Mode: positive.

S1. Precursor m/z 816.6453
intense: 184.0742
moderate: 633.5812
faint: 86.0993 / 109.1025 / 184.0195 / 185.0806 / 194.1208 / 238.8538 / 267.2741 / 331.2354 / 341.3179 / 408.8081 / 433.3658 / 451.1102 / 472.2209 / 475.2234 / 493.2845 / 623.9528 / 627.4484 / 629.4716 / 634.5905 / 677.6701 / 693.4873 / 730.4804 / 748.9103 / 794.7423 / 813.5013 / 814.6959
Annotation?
Fragments are those of a phosphatidylcholine. Mass fits PC 38:1, C46H90NO8P, as [M+H]+. Only the total of carbons and double bonds is known. Observed at 9.2 min.

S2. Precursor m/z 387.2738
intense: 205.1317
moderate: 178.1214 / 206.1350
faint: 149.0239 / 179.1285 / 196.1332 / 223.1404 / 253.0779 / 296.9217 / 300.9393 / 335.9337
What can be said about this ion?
Composition C20H36N4NaO2+; not identified further. Confidence 0.98. Observed at 4.0 min.

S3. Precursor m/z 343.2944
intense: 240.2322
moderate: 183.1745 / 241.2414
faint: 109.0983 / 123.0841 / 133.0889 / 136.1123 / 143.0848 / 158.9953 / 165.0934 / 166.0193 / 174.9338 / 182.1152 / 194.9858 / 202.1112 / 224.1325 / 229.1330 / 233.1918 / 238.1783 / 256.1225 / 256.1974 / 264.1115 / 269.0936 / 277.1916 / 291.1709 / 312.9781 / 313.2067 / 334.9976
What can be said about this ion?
Composition C19H39N2O3+; not identified further. Confidence 0.98. Observed at 5.5 min.

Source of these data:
Organism: Mus musculus
Acquired on: maXis
Study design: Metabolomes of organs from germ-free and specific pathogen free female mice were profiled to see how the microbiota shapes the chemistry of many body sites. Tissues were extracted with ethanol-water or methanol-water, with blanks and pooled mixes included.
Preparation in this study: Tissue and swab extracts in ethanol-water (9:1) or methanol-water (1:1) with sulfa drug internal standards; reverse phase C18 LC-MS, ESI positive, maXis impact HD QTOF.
Sex: female
Method: extraction ethanol-water (9:1); C18 positive ESI
Extract: ethanol-water (9:1)
Health: healthy
Genotype: specific pathogen free
Study: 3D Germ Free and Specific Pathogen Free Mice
Keywords: mouse
